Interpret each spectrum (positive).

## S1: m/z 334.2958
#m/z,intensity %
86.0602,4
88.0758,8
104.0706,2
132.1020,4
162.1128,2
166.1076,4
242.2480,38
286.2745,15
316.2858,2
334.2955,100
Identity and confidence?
Ion C18H40NO4+, likely [M+H]+ of C18H39NO4; structure open. tR 4.8 min.
Annotated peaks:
86.0602 C4H8NO+
88.0758 C4H10NO+
104.0706 C4H10NO2+
132.1020 C6H14NO2+
162.1128 C7H16NO3+ loss of C11H24O
166.1076 C6H16NO4+ loss of C12H24
242.2480 C15H32NO+ loss of C3H8O3
286.2745 C17H36NO2+ loss of CH4O2
334.2955 precursor
Chance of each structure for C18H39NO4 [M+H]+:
12% CCCCCCCCCCCC[N+]([O-])(CCO)CCOCCO (in silico)
11% 3-[2,3-dihydroxypropyl(dodecyl)amino]propane-1,2-diol, CCCCCCCCCCCCN(CC(O)CO)CC(O)CO
77% none of these

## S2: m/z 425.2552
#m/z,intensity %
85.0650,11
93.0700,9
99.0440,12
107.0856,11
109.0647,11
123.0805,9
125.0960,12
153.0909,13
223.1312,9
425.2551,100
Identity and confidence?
Level 4: C24H32N4O3 | [M+H]+. tR 3.8 min.
Annotated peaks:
85.0650 C5H9O+
93.0700 C7H9+
99.0440 C5H7O2+
107.0856 C8H11+
109.0647 C7H9O+
153.0909 C9H13O2+
223.1312 C11H17N3O2+•
425.2551 precursor

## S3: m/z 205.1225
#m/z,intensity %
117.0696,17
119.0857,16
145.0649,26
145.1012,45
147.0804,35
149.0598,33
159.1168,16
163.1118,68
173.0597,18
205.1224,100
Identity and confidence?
Composition C13H17O2+; not identified further. tR 3.8 min.
Annotated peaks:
117.0696 C9H9+ loss of C4H8O2
119.0857 C9H11+ loss of C4H6O2
145.0649 C10H9O+ loss of C3H8O
145.1012 C11H13+ loss of C2H4O2
147.0804 C10H11O+ loss of C3H6O
149.0598 C9H9O2+ loss of C4H8
159.1168 C12H15+ loss of CH2O2
163.1118 C11H15O+ loss of C2H2O
205.1224 precursor

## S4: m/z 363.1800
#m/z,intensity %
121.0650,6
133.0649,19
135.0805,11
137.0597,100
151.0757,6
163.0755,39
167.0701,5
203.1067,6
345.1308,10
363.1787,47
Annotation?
Composition C20H27O6+; not identified further. tR 3.0 min.
Annotated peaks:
121.0650 C8H9O+
133.0649 C9H9O+
137.0597 C8H9O2+
151.0757 C9H11O2+
163.0755 C10H11O2+
167.0701 C9H11O3+ loss of C11H16O3
203.1067 C13H15O2+ loss of C7H12O4
363.1787 precursor

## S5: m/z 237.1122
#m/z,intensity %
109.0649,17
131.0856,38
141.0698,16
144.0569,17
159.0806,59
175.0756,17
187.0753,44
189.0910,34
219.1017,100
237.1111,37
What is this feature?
Ion C13H17O4+, likely [M+H]+ of C13H16O4; structure open. tR 2.7 min.
Annotated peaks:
109.0649 C7H9O+ loss of C6H8O3
131.0856 C10H11+ loss of C3H6O4
141.0698 C11H9+ loss of C2H8O4
144.0569 C10H8O+•
159.0806 C11H11O+ loss of C2H6O3
175.0756 C11H11O2+ loss of C2H6O2
187.0753 C12H11O2+ loss of CH6O2
189.0910 C12H13O2+ loss of CH4O2
219.1017 C13H15O3+ loss of H2O
237.1111 precursor

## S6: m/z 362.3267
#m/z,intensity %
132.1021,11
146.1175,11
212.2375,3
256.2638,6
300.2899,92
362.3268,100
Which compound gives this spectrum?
Composition C20H44NO4+; not identified further. tR 4.8 min.
Annotated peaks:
132.1021 C6H14NO2+
146.1175 C7H16NO2+
256.2638 C16H34NO+ loss of C4H10O3
300.2899 C18H38NO2+ loss of C2H6O2
362.3268 precursor

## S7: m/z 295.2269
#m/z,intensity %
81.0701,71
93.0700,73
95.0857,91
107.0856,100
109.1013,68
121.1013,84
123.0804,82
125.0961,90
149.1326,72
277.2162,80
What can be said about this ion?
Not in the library, but it fragments like 8-[3-oxo-2-[(E)-pent-2-enyl]cyclopenten-1-yl]octanoic acid (CCC=CCC1=C(CCCCCCCC(=O)O)CCC1=O) offset by +2.0157 = +H2. That gives C18H30O3 ([M+H]+). The scaffold is a hypothesis. tR 4.7 min.
Annotated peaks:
81.0701 C6H9+
93.0700 C7H9+
95.0857 C7H11+
107.0856 C8H11+ loss of C10H20O3
109.1013 C8H13+ loss of C10H18O3
149.1326 C11H17+ loss of C7H14O3
277.2162 C18H29O2+ loss of H2O

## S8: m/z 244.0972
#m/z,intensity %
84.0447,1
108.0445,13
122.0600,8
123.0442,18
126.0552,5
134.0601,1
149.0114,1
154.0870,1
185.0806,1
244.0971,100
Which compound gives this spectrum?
Ion C14H14NO3+, likely [M+H]+ of C14H13NO3; structure open. tR 0.6 min.
Annotated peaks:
84.0447 C4H6NO+ loss of C10H8O2
108.0445 C6H6NO+ loss of C8H8O2
122.0600 C7H8NO+ loss of C7H6O2
123.0442 C7H7O2+ loss of C7H7NO
126.0552 C6H8NO2+ loss of C8H6O
134.0601 C8H8NO+ loss of C6H6O2
244.0971 precursor

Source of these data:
Organism listed for the study: Homo sapiens
Acquired on: Q Exactive
Study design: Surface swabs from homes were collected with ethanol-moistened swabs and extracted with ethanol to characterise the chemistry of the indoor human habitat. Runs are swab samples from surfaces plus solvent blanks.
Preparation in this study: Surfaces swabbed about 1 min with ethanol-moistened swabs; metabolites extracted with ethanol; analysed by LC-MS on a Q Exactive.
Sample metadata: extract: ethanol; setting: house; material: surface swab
Dataset: Homechem LCMS data
